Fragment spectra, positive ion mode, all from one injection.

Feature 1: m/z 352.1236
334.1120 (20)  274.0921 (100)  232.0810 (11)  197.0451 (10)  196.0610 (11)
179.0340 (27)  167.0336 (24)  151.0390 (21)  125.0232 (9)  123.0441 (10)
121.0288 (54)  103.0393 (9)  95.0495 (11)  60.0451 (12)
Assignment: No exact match. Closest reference: Aceneuramic acid, CC(=O)NC(C(O)CC(=O)C(=O)O)C(O)C(O)C(O)CO ([M+H]+ 310.1133), shifted by +42.0106 (+C2H2O). Ion C13H22NO10+, neutral C13H21NO10. The scaffold is a hypothesis. Retention time: 0.9 min.
Fragment ions: 60.0451 C2H6NO+; 95.0495 C6H7O+; 103.0393 C4H7O3+; 121.0288 C7H5O2+; 123.0441 C7H7O2+; 125.0232 C6H5O3+; 151.0390 C8H7O3+; 167.0336 C8H7O4+; 179.0340 C9H7O4+; 274.0921 C11H16NO7+ (loss of C2H6O3)

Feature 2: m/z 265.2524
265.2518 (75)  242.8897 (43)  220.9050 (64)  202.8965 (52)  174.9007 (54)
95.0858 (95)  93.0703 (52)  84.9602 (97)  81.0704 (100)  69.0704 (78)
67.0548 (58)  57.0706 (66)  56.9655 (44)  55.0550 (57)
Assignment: Ion formula C18H33O+; adduct and structure open. (p = 1.00). Retention time: 1.1 min.
Fragment ions: 55.0550 C4H7+; 57.0706 C4H9+; 67.0548 C5H7+; 69.0704 C5H9+; 81.0704 C6H9+; 93.0703 C7H9+; 95.0858 C7H11+; 265.2518 C18H33O+ (precursor)

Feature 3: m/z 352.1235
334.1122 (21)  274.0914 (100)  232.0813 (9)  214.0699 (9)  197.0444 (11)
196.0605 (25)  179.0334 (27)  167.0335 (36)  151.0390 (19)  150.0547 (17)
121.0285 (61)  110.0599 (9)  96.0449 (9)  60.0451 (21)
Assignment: Likely formula C13H21NO10 ([M+H]+, ion C13H22NO10+). (p = 0.94). Retention time: 1.6 min.
Fragment ions: 60.0451 C2H6NO+; 96.0449 C5H6NO+; 110.0599 C6H8NO+; 121.0285 C7H5O2+; 150.0547 C8H8NO2+; 151.0390 C8H7O3+; 167.0335 C8H7O4+; 179.0334 C9H7O4+; 232.0813 C9H14NO6+
Ranked candidates for C13H21NO10 [M+H]+: N-Acetyl-9-O-acetylneuraminic acid, CC(=O)NC1C(O)CC(O)(C(=O)O)OC1C(O)C(O)COC(C)=O, p=0.28; CC(=O)NC1C(OC(C)=O)CC(O)(C(=O)O)OC1C(O)C(O)CO, p=0.12; 7-O-Acetyl-N-acetylneuraminic acid, CC(=O)NC1C(O)CC(O)(C(=O)O)OC1C(OC(C)=O)C(O)CO, p=0.07; CC(=O)NC1C(O)CC(OC(C)=O)(C(=O)O)OC1C(O)C(O)CO, p=0.04; CC(=O)N(C(C)=O)C1C(O)CC(O)(C(=O)O)OC1C(O)C(O)CO, p=0.03; something else, p=0.46

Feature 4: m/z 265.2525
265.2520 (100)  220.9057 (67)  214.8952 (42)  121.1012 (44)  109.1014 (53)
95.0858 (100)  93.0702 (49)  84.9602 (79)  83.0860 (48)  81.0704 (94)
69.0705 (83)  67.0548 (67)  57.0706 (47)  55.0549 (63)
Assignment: Ion formula C18H33O+; adduct and structure open. (p = 1.00). Retention time: 1.6 min.
Fragment ions: 55.0549 C4H7+; 57.0706 C4H9+; 67.0548 C5H7+; 69.0705 C5H9+; 81.0704 C6H9+; 83.0860 C6H11+; 93.0702 C7H9+; 95.0858 C7H11+; 109.1014 C8H13+; 121.1012 C9H13+; 265.2520 C18H33O+ (precursor)

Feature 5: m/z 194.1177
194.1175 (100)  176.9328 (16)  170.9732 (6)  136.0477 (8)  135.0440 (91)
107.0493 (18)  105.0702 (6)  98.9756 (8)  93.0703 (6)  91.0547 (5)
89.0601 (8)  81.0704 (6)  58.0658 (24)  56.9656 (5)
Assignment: Ion formula C11H16NO2+; adduct and structure open. (p = 0.98). Retention time: 1.9 min.
Fragment ions: 58.0658 C3H8N+; 81.0704 C6H9+; 91.0547 C7H7+; 93.0703 C7H9+; 105.0702 C8H9+ (loss of C3H7NO2); 107.0493 C7H7O+ (loss of C4H9NO); 135.0440 C8H7O2+ (loss of C3H9N); 194.1175 C11H16NO2+ (precursor)
Ranked candidates for C11H16NO2 [M]+: (4-carboxyphenyl)methyl-trimethylazanium, C[N+](C)(C)Cc1ccc(C(=O)O)cc1, p=0.13; something else, p=0.87

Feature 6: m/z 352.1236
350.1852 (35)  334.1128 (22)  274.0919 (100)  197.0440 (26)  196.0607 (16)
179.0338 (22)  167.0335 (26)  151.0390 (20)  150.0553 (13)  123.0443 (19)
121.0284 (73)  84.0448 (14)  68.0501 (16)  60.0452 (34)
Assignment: Likely formula C13H21NO10 ([M+H]+, ion C13H22NO10+). (p = 0.93). Retention time: 2.1 min.
Fragment ions: 60.0452 C2H6NO+; 68.0501 C4H6N+; 84.0448 C4H6NO+; 121.0284 C7H5O2+; 123.0443 C7H7O2+; 150.0553 C8H8NO2+; 151.0390 C8H7O3+; 167.0335 C8H7O4+; 179.0338 C9H7O4+; 274.0919 C11H16NO7+ (loss of C2H6O3); 334.1128 C13H20NO9+ (loss of H2O)
Ranked candidates for C13H21NO10 [M+H]+: N-Acetyl-9-O-acetylneuraminic acid, CC(=O)NC1C(O)CC(O)(C(=O)O)OC1C(O)C(O)COC(C)=O, p=0.28; CC(=O)NC1C(OC(C)=O)CC(O)(C(=O)O)OC1C(O)C(O)CO, p=0.12; 7-O-Acetyl-N-acetylneuraminic acid, CC(=O)NC1C(O)CC(O)(C(=O)O)OC1C(OC(C)=O)C(O)CO, p=0.07; CC(=O)NC1C(O)CC(OC(C)=O)(C(=O)O)OC1C(O)C(O)CO, p=0.04; CC(=O)N(C(C)=O)C1C(O)CC(O)(C(=O)O)OC1C(O)C(O)CO, p=0.03; something else, p=0.46

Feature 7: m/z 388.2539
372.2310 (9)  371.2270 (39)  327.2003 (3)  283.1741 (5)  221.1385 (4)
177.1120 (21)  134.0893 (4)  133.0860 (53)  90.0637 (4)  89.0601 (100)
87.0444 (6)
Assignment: [M+NH4]+ of C16H34O9: Octaethylene glycol, OCCOCCOCCOCCOCCOCCOCCOCCO. (p = 0.90). Retention time: 2.2 min.
Fragment ions: 87.0444 C4H7O2+; 89.0601 C4H9O2+ from *CCOCCO; 133.0860 C6H13O3+ from *CCOCCOCCO; 177.1120 C8H17O4+ from *CCOCCOCCOCCO; 371.2270 C16H35O9+ (loss of NH3)
Ranked candidates for C16H34O9 [M+NH4]+: Octaethylene glycol, OCCOCCOCCOCCOCCOCCOCCOCCO, p=0.90; something else, p=0.10

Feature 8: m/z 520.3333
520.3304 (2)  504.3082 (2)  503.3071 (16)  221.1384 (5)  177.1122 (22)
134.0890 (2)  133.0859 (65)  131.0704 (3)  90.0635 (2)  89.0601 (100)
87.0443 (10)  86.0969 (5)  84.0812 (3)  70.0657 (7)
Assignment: Ion formula C22H50NO12+; adduct and structure open. Likely class: Organooxygen compounds. (p = 0.98). Retention time: 2.2 min.
Fragment ions: 87.0443 C4H7O2+; 89.0601 C4H9O2+; 133.0859 C6H13O3+; 177.1122 C8H17O4+; 221.1384 C10H21O5+; 503.3071 C22H47O12+ (loss of NH3); 520.3304 C22H50NO12+ (precursor)

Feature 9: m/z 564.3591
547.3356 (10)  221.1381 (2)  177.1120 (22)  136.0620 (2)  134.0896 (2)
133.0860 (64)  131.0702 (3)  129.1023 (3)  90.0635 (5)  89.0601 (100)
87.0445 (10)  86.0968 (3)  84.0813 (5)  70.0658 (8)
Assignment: Ion formula C24H54NO13+; adduct and structure open. (p = 1.00). Retention time: 2.2 min.
Fragment ions: 87.0445 C4H7O2+; 89.0601 C4H9O2+; 133.0860 C6H13O3+; 177.1120 C8H17O4+; 547.3356 C24H51O13+ (loss of NH3)

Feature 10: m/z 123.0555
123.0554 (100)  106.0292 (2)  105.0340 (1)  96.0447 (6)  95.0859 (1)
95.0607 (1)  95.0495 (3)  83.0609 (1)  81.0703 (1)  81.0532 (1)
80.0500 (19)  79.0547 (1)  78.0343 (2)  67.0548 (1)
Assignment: C6H6N2O, [M+H]+: Nicotinamide or an isomer (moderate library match). O=C(N)c1cccnc1 The isomer Isonicotinamide (NC(=O)c1ccncc1) fits about as well. Retention time: 2.3 min.
Fragment ions: 78.0343 C5H4N+ (loss of CH3NO); 80.0500 C5H6N+ (loss of HNCO); 96.0447 C5H6NO+ (loss of HCN); 106.0292 C6H4NO+ (loss of NH3); 123.0554 C6H7N2O+ (precursor)

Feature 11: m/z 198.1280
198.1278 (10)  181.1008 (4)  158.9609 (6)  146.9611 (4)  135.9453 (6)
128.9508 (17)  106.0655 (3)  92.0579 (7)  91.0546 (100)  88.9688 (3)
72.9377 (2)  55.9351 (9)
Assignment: Ion formula C14H16N+; adduct and structure open. (p = 1.00). Retention time: 2.3 min.
Fragment ions: 91.0546 C7H7+; 181.1008 C14H13+ (loss of NH3); 198.1278 C14H16N+ (precursor)

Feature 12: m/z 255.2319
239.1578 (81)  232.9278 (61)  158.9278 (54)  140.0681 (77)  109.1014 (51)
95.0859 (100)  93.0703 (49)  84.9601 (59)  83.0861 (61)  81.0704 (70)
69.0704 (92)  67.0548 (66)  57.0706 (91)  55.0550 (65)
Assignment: Ion formula C16H31O2+; adduct and structure open. (p = 1.00). Retention time: 2.3 min.
Fragment ions: 55.0550 C4H7+; 57.0706 C4H9+; 67.0548 C5H7+; 69.0704 C5H9+; 81.0704 C6H9+; 83.0861 C6H11+; 93.0703 C7H9+; 95.0859 C7H11+; 109.1014 C8H13+

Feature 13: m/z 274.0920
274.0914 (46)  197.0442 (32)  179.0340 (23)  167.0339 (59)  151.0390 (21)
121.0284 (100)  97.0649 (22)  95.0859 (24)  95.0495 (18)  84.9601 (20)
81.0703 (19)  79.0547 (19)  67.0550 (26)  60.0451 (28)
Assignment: Ion formula C11H16NO7+; adduct and structure open. (p = 1.00). Retention time: 2.5 min.
Fragment ions: 60.0451 C2H6NO+; 67.0550 C5H7+; 79.0547 C6H7+; 81.0703 C6H9+; 95.0495 C6H7O+; 95.0859 C7H11+; 97.0649 C6H9O+; 121.0284 C7H5O2+; 151.0390 C8H7O3+; 167.0339 C8H7O4+; 179.0340 C9H7O4+ (loss of C2H9NO3); 197.0442 C9H9O5+ (loss of C2H7NO2); 274.0914 C11H16NO7+ (precursor)

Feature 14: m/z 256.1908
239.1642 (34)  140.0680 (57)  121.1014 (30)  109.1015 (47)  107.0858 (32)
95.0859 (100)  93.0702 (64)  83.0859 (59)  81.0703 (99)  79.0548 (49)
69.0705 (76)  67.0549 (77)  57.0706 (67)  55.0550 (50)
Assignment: Ion formula C14H26NO3+; adduct and structure open. (p = 0.99). Retention time: 2.5 min.
Fragment ions: 55.0550 C4H7+; 57.0706 C4H9+; 67.0549 C5H7+; 69.0705 C5H9+; 79.0548 C6H7+; 81.0703 C6H9+; 83.0859 C6H11+; 93.0702 C7H9+; 95.0859 C7H11+; 107.0858 C8H11+; 109.1015 C8H13+; 121.1014 C9H13+; 239.1642 C14H23O3+ (loss of NH3)

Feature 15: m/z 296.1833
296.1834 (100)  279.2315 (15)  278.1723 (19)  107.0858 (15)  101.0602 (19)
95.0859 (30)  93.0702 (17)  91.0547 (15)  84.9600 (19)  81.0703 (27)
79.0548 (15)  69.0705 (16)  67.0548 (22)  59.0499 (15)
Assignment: Ion formula C14H27NNaO4+; adduct and structure open. This ion alone may not settle the call. (p = 0.94). Retention time: 2.5 min.
Fragment ions: 59.0499 C3H7O+; 67.0548 C5H7+; 69.0705 C5H9+; 79.0548 C6H7+; 81.0703 C6H9+; 91.0547 C7H7+; 93.0702 C7H9+; 95.0859 C7H11+; 101.0602 C5H9O2+; 107.0858 C8H11+; 278.1723 C14H25NNaO3+ (loss of H2O); 296.1834 C14H27NNaO4+ (precursor)

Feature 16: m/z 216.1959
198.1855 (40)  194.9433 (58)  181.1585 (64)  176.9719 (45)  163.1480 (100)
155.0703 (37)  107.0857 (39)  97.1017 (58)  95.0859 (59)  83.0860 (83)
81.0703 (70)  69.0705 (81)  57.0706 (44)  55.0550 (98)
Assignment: Ion formula C12H26NO2+; adduct and structure open. (p = 1.00). Retention time: 2.5 min.
Fragment ions: 55.0550 C4H7+; 57.0706 C4H9+; 69.0705 C5H9+; 81.0703 C6H9+; 83.0860 C6H11+; 95.0859 C7H11+; 97.1017 C7H13+; 107.0857 C8H11+; 163.1480 C12H19+ (loss of 2 H2O + NH3); 181.1585 C12H21O+ (loss of H2O + NH3); 198.1855 C12H24NO+ (loss of H2O)

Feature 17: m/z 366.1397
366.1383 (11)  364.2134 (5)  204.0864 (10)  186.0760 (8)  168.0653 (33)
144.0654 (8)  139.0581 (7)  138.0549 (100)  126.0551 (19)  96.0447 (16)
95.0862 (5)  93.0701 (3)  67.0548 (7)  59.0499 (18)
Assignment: [M+H-H2O]+ of C14H25NO11: Gal.beta.1-4GlcNAc, CC(=O)NC1C(O)OC(CO)C(OC2OC(CO)C(O)C(O)C2O)C1O, or an isomer much like it. (p = 0.92). Retention time: 2.5 min.
Fragment ions: 59.0499 C3H7O+; 67.0548 C5H7+; 95.0862 C7H11+; 96.0447 C5H6NO+; 126.0551 C6H8NO2+; 138.0549 C7H8NO2+; 144.0654 C6H10NO3+; 168.0653 C8H10NO3+; 186.0760 C8H12NO4+; 204.0864 C8H14NO5+; 366.1383 C14H24NO10+ (precursor)
Ranked candidates for C14H25NO11 [M+H-H2O]+: Gal.beta.1-4GlcNAc, CC(=O)NC1C(O)OC(CO)C(OC2OC(CO)C(O)C(O)C2O)C1O, p=0.32; Glycan Lacto-N-biose, CC(=O)NC1C(O)OC(CO)C(O)C1OC1OC(CO)C(O)C(O)C1O, p=0.06; something else, p=0.62

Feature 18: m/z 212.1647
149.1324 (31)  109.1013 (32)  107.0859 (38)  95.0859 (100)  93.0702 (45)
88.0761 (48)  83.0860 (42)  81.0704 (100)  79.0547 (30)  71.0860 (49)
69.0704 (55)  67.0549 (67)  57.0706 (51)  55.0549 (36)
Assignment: Ion formula C12H22NO2+; adduct and structure open. (p = 0.93). Retention time: 2.5 min.
Fragment ions: 55.0549 C4H7+; 57.0706 C4H9+; 67.0549 C5H7+; 69.0704 C5H9+; 71.0860 C5H11+; 79.0547 C6H7+; 81.0704 C6H9+; 83.0860 C6H11+; 93.0702 C7H9+; 95.0859 C7H11+; 107.0859 C8H11+; 109.1013 C8H13+; 149.1324 C11H17+ (loss of CH5NO2)

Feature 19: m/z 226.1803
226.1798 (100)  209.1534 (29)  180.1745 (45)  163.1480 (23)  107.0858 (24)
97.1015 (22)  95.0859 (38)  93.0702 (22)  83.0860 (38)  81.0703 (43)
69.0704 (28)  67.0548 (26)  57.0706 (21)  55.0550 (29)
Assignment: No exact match. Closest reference: FA 13:1;O2 ([M+H-H2O]+ 227.1642), shifted by -0.9840 (+HN -O). Ion formula C13H24NO2+. Likely change: O replaced by NH (such as acid to amide). The formula is firmer than the structure. Retention time: 2.5 min.
Fragment ions: 55.0550 C4H7+; 57.0706 C4H9+; 67.0548 C5H7+; 69.0704 C5H9+; 81.0703 C6H9+; 83.0860 C6H11+; 93.0702 C7H9+; 95.0859 C7H11+; 97.1015 C7H13+; 107.0858 C8H11+; 163.1480 C12H19+ (loss of CH5NO2); 180.1745 C12H22N+ (loss of CH2O2); 226.1798 C13H24NO2+ (precursor)

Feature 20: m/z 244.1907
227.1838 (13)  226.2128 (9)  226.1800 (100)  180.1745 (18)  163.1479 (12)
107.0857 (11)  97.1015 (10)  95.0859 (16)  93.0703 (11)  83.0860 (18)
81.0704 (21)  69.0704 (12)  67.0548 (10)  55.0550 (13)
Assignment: Likely formula C13H25NO3 ([M+H]+, ion C13H26NO3+). (p = 0.96). Retention time: 2.5 min.
Fragment ions: 55.0550 C4H7+; 67.0548 C5H7+; 69.0704 C5H9+; 81.0704 C6H9+; 83.0860 C6H11+; 93.0703 C7H9+; 95.0859 C7H11+; 97.1015 C7H13+; 107.0857 C8H11+; 163.1479 C12H19+ (loss of CH7NO3); 180.1745 C12H22N+ (loss of CH2O2 + H2O); 226.1800 C13H24NO2+ (loss of H2O)
Ranked candidates for C13H25NO3 [M+H]+: 13-amino-13-oxotridecanoic acid, NC(=O)CCCCCCCCCCCC(=O)O (in silico), p=0.21; something else, p=0.79

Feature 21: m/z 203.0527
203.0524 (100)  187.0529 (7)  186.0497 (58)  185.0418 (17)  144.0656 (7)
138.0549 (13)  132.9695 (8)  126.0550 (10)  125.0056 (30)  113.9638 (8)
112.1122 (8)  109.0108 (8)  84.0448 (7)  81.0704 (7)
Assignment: [M+H]+ of C12H10OS: Diphenylsulfoxide, [O-][S+](c1ccccc1)c1ccccc1. (p = 0.90). Retention time: 2.5 min.
Fragment ions: 109.0108 C6H5S+ (loss of C6H6O); 125.0056 C6H5OS+ from *[S+]([O-])c1ccccc1; 185.0418 C12H9S+ (loss of H2O); 186.0497 C12H10S+•; 203.0524 C12H11OS+ (precursor)
Ranked candidates for C12H10OS [M+H]+: Diphenylsulfoxide, [O-][S+](c1ccccc1)c1ccccc1, p=0.90; something else, p=0.10

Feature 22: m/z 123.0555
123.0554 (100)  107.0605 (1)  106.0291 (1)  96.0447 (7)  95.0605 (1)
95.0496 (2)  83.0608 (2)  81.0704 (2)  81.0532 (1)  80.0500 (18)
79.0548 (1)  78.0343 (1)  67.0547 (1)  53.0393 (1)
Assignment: Tentative: Nicotinamide (C6H6N2O, [M+H]+), NC(=O)c1cccnc1, or a close isomer. Ambiguous: Isonicotinamide (NC(=O)c1ccncc1) fits too. Retention time: 2.6 min.
Fragment ions: 53.0393 C4H5+ (loss of C2H2N2O); 78.0343 C5H4N+ (loss of CH3NO); 80.0500 C5H6N+ (loss of HNCO); 95.0605 C5H7N2+ (loss of CO); 96.0447 C5H6NO+ (loss of HCN); 106.0291 C6H4NO+ (loss of NH3); 123.0554 C6H7N2O+ (precursor)

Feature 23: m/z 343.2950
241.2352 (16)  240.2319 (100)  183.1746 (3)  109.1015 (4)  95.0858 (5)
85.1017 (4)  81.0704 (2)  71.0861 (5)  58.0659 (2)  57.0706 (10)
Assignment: Neutral formula C19H38N2O3 ([M+H]+); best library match Lauramidopropyl betaine, SMILES CCCCCCCCCCCC(=O)NCCC[N+](C)(C)CC(=O)[O-]. Chain isomers are possible. Retention time: 2.6 min.
Fragment ions: 57.0706 C4H9+; 58.0659 C3H8N+; 71.0861 C5H11+; 81.0704 C6H9+; 85.1017 C6H13+; 95.0858 C7H11+; 109.1015 C8H13+; 183.1746 C12H23O+; 240.2319 C15H30NO+

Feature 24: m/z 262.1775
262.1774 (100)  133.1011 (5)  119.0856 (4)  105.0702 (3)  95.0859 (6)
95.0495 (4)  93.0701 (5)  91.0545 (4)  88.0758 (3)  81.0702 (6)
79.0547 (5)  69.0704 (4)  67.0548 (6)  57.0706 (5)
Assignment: Ion formula C14H25NNaO2+; adduct and structure open. This ion alone may not settle the call. (p = 0.97). Retention time: 2.6 min.
Fragment ions: 57.0706 C4H9+; 67.0548 C5H7+; 69.0704 C5H9+; 79.0547 C6H7+; 81.0702 C6H9+; 88.0758 C4H10NO+; 91.0545 C7H7+; 93.0701 C7H9+; 95.0495 C6H7O+; 95.0859 C7H11+; 105.0702 C8H9+; 119.0856 C9H11+; 133.1011 C10H13+; 262.1774 C14H25NNaO2+ (precursor)

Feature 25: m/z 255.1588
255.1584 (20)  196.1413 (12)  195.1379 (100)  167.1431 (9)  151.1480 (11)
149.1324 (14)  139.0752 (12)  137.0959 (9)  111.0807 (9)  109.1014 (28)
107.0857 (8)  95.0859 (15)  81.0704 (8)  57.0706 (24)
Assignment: Ion formula C14H23O4+; adduct and structure open. (p = 0.99). Retention time: 2.7 min.
Fragment ions: 57.0706 C4H9+; 81.0704 C6H9+; 95.0859 C7H11+; 107.0857 C8H11+; 109.1014 C8H13+; 111.0807 C7H11O+; 137.0959 C9H13O+; 139.0752 C8H11O2+; 149.1324 C11H17+; 151.1480 C11H19+; 167.1431 C11H19O+ (loss of C3H4O3); 195.1379 C12H19O2+ (loss of C2H4O2); 255.1584 C14H23O4+ (precursor)

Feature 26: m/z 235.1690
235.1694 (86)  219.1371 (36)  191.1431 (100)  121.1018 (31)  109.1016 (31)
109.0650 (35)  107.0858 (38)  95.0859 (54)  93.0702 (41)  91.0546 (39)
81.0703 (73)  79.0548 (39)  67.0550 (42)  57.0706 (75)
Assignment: Likely formula C15H22O2 ([M+H]+, ion C15H23O2+). (p = 0.85). Retention time: 2.7 min.
Fragment ions: 57.0706 C4H9+; 67.0550 C5H7+; 79.0548 C6H7+; 81.0703 C6H9+; 91.0546 C7H7+; 93.0702 C7H9+; 95.0859 C7H11+; 107.0858 C8H11+; 109.0650 C7H9O+; 109.1016 C8H13+; 121.1018 C9H13+; 191.1431 C13H19O+ (loss of C2H4O); 235.1694 C15H23O2+ (precursor)
Ranked candidates for C15H22O2 [M+H]+: Polygodial, CC1(C)CCCC2(C)C(C=O)C(C=O)=CCC12, p=0.14; trideca-1,3,5,7-tetraenyl acetate, CCCCCC=CC=CC=CC=COC(C)=O, p=0.03; something else, p=0.83

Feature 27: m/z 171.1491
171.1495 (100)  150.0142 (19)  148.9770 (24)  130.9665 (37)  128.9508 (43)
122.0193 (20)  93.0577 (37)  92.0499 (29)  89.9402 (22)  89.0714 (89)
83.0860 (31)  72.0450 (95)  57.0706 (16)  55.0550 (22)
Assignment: Likely formula C9H18N2O ([M+H]+, ion C9H19N2O+). (p = 0.92). Retention time: 2.7 min.
Fragment ions: 55.0550 C4H7+; 57.0706 C4H9+; 72.0450 C3H6NO+ (loss of C6H13N); 83.0860 C6H11+ (loss of C3H8N2O); 89.0714 C3H9N2O+ (loss of C6H10); 92.0499 C6H6N+ (loss of C3H13NO); 93.0577 C6H7N+•; 171.1495 C9H19N2O+ (precursor)

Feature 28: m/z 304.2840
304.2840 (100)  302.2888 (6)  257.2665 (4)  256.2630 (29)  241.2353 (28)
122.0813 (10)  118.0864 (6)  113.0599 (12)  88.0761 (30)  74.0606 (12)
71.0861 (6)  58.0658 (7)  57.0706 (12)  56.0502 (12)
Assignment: Ion formula C17H38NO3+; adduct and structure open. (p = 0.98). Retention time: 2.7 min.
Fragment ions: 56.0502 C3H6N+; 57.0706 C4H9+; 58.0658 C3H8N+; 71.0861 C5H11+; 74.0606 C3H8NO+; 88.0761 C4H10NO+; 113.0599 C6H9O2+; 118.0864 C5H12NO2+; 122.0813 C4H12NO3+; 256.2630 C16H34NO+ (loss of CH4O2); 304.2840 C17H38NO3+ (precursor)
Ranked candidates for C17H37NO3 [M+H]+: N,N-bis(2-hydroxyethyl)tridecan-1-amine oxide, CCCCCCCCCCCCC[N+]([O-])(CCO)CCO, p=0.54; something else, p=0.46

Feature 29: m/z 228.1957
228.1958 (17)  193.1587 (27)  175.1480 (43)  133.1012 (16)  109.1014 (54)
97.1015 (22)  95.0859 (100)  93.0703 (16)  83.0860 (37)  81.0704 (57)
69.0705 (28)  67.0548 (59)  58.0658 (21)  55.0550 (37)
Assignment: Ion formula C13H26NO2+; adduct and structure open. (p = 0.99). Retention time: 2.7 min.
Fragment ions: 55.0550 C4H7+; 67.0548 C5H7+; 69.0705 C5H9+; 81.0704 C6H9+; 83.0860 C6H11+; 93.0703 C7H9+; 95.0859 C7H11+; 97.1015 C7H13+; 109.1014 C8H13+; 133.1012 C10H13+ (loss of C3H13NO2); 175.1480 C13H19+ (loss of 2 H2O + NH3); 193.1587 C13H21O+ (loss of H2O + NH3); 228.1958 C13H26NO2+ (precursor)

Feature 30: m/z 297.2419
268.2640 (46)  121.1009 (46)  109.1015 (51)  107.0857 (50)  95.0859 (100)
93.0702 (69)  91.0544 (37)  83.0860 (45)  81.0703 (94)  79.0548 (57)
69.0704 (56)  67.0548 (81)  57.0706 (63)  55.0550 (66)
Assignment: Likely formula C18H32O3 ([M+H]+, ion C18H33O3+). (p = 0.84). Retention time: 2.7 min.
Fragment ions: 55.0550 C4H7+; 57.0706 C4H9+; 67.0548 C5H7+; 69.0704 C5H9+; 79.0548 C6H7+; 81.0703 C6H9+; 83.0860 C6H11+; 91.0544 C7H7+; 93.0702 C7H9+; 95.0859 C7H11+; 107.0857 C8H11+; 109.1015 C8H13+; 121.1009 C9H13+

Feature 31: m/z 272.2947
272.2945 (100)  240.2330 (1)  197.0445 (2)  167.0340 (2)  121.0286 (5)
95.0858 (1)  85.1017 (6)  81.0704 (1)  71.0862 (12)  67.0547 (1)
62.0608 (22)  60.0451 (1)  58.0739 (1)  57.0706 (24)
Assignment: Likely formula C17H37NO ([M+H]+, ion C17H38NO+). (p = 0.98). Retention time: 2.8 min.
Fragment ions: 57.0706 C4H9+; 60.0451 C2H6NO+; 62.0608 C2H8NO+; 67.0547 C5H7+; 71.0862 C5H11+; 81.0704 C6H9+; 85.1017 C6H13+; 95.0858 C7H11+; 272.2945 C17H38NO+ (precursor)

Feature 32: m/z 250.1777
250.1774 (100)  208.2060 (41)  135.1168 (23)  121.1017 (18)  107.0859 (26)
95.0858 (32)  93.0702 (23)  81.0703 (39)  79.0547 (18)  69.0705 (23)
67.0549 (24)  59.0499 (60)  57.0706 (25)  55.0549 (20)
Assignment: Ion formula C13H25NNaO2+; adduct and structure open. This ion alone may not settle the call. (p = 0.98). Retention time: 2.8 min.
Fragment ions: 55.0549 C4H7+; 57.0706 C4H9+; 59.0499 C3H7O+; 67.0549 C5H7+; 69.0705 C5H9+; 79.0547 C6H7+; 81.0703 C6H9+; 93.0702 C7H9+; 95.0858 C7H11+; 107.0859 C8H11+; 121.1017 C9H13+; 135.1168 C10H15+; 250.1774 C13H25NNaO2+ (precursor)

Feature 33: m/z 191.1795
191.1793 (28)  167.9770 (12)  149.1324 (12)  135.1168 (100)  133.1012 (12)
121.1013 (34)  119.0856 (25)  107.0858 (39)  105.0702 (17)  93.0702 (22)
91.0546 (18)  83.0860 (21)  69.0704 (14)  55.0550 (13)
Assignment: Ion formula C14H23+; adduct and structure open. (p = 1.00). Retention time: 2.8 min.
Fragment ions: 55.0550 C4H7+; 69.0704 C5H9+; 83.0860 C6H11+; 91.0546 C7H7+; 93.0702 C7H9+ (loss of C7H14); 105.0702 C8H9+ (loss of C6H14); 107.0858 C8H11+ (loss of C6H12); 119.0856 C9H11+ (loss of C5H12); 121.1013 C9H13+ (loss of C5H10); 133.1012 C10H13+ (loss of C4H10); 135.1168 C10H15+ (loss of C4H8); 149.1324 C11H17+ (loss of C3H6); 191.1793 C14H23+ (precursor)

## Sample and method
Source: Mus musculus
Acquired on: Q Exactive
Preparation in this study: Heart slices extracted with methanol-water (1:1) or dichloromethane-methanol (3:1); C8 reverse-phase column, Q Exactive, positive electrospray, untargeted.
Run details: material: heart slices; latitude and longitude as deposited: 35.19 N, 97.44 W; extract: methanol-water (1:1); method: C8 column, positive mode, Q Exactive
Data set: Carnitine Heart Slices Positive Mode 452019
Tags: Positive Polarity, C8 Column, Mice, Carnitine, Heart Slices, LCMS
